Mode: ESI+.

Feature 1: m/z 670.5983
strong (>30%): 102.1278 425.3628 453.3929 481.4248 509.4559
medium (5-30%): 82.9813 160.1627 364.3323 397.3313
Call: Ion formula C40H80NO6+; adduct and structure open. Class: Glycerolipids. (p = 0.99). RT = 802 s CE 23.
Peak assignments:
- 509.4559 C32H61O4+
- 481.4248 C30H57O4+
- 453.3929 C28H53O4+
- 425.3628 C26H49O4+
- 397.3313 C24H45O4+

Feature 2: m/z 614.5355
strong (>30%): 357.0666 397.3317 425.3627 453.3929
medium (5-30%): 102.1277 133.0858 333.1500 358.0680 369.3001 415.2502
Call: C36H72NO6+; most likely C36H68O6 as [M+NH4]+. No structure assigned. Class: Glycerolipids. (p = 0.95). RT = 796 s CE 23.
Peak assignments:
- 453.3929 C28H53O4+
- 425.3627 C26H49O4+
- 397.3317 C24H45O4+
- 369.3001 C22H41O4+

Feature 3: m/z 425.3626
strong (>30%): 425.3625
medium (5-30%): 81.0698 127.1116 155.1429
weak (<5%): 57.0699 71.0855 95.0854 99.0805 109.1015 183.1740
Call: Ion formula C26H49O4+; adduct and structure open. Possibly formed in the source. (p = 1.00). RT = 804 s CE 23.
Peak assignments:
- 425.3625 C26H49O4+ precursor
- 183.1740 C12H23O+
- 155.1429 C10H19O+
- 127.1116 C8H15O+
- 109.1015 C8H13+
- 99.0805 C6H11O+
- 95.0854 C7H11+
- 81.0698 C6H9+
- 71.0855 C5H11+
- 57.0699 C4H9+

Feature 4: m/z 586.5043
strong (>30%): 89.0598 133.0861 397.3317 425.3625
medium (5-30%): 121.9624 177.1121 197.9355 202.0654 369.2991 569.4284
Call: Ion formula probably C34H68NO6+. RT = 803 s CE 23.
Peak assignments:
- 425.3625 C26H49O4+
- 397.3317 C24H45O4+
- 369.2991 C22H41O4+

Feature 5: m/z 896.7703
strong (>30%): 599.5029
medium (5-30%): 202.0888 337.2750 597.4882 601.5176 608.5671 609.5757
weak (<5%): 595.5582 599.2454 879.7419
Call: C57H102NO6+; most likely C57H98O6 as [M+NH4]+. No structure assigned. Class: Glycerolipids. (p = 0.97). RT = 793 s CE 23.
Peak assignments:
- 879.7419 C57H99O6+ (loss of NH3)
- 601.5176 C39H69O4+
- 599.5029 C39H67O4+
- 597.4882 C39H65O4+

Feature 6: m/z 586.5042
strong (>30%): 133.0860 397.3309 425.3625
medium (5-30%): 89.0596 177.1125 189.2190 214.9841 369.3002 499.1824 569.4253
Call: Ion formula probably C34H68NO6+. RT = 793 s CE 23.
Peak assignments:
- 425.3625 C26H49O4+
- 397.3309 C24H45O4+
- 369.3002 C22H41O4+

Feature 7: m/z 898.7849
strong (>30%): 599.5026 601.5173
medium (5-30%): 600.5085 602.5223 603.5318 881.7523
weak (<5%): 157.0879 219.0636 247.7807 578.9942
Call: C57H104NO6+; most likely C57H100O6 as [M+NH4]+. No structure assigned. Class: Glycerolipids. (p = 0.97). RT = 798 s CE 23.
Peak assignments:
- 601.5173 C39H69O4+
- 599.5026 C39H67O4+

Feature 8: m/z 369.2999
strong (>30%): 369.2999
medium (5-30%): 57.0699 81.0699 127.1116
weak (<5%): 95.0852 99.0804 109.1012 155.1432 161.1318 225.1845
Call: Ion formula C22H41O4+; adduct and structure open. Class: Fatty Acyls. Possibly formed in the source. (p = 1.00). RT = 798 s CE 23.
Peak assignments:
- 369.2999 C22H41O4+ precursor
- 225.1845 C14H25O2+
- 161.1318 C12H17+
- 155.1432 C10H19O+
- 127.1116 C8H15O+
- 109.1012 C8H13+
- 99.0804 C6H11O+
- 95.0852 C7H11+
- 81.0699 C6H9+
- 57.0699 C4H9+

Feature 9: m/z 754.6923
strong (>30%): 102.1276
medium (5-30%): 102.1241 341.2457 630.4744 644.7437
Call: Ion formula C46H92NO6+; adduct and structure open. (p = 0.93). RT = 795 s CE 23.

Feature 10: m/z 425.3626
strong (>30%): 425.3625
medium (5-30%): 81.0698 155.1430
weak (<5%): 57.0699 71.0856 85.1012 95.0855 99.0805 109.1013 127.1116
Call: Ion formula C26H49O4+; adduct and structure open. Possibly formed in the source. (p = 1.00). RT = 793 s CE 23.
Peak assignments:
- 425.3625 C26H49O4+ precursor
- 155.1430 C10H19O+
- 127.1116 C8H15O+
- 109.1013 C8H13+
- 99.0805 C6H11O+
- 95.0855 C7H11+
- 85.1012 C6H13+
- 81.0698 C6H9+
- 71.0856 C5H11+
- 57.0699 C4H9+

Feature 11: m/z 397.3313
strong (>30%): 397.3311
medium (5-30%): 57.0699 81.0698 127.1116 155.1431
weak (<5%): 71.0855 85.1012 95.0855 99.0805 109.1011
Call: Ion formula C24H45O4+; adduct and structure open. Class: Fatty Acyls. (p = 0.99). RT = 795 s CE 23.
Peak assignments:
- 397.3311 C24H45O4+ precursor
- 155.1431 C10H19O+
- 127.1116 C8H15O+
- 109.1011 C8H13+
- 99.0805 C6H11O+
- 95.0855 C7H11+
- 85.1012 C6H13+
- 81.0698 C6H9+
- 71.0855 C5H11+
- 57.0699 C4H9+

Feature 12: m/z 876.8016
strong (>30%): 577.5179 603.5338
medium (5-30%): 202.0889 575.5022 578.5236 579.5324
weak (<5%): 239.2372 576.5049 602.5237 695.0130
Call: Lipid: TG 52:2 (C55H102O6, [M+NH4]+). Sum composition; the individual chains are not resolved. RT = 800 s CE 23.
Peak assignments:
- 603.5338 C39H71O4+
- 577.5179 C37H69O4+
- 575.5022 C37H67O4+

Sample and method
Sample origin: Homo sapiens
MS platform: Thermo Orbitrap Exploris 240
Preparation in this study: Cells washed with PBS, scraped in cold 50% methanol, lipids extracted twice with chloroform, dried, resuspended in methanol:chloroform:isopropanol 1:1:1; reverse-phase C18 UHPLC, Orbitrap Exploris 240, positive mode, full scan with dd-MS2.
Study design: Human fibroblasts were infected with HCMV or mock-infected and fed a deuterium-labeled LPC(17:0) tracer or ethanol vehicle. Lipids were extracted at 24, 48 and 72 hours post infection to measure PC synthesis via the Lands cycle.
Treatment: mock infection
Material: cultured fibroblast cells
Time: 48 hours post infection
Strain: HFF-hTERT fibroblasts
Dataset: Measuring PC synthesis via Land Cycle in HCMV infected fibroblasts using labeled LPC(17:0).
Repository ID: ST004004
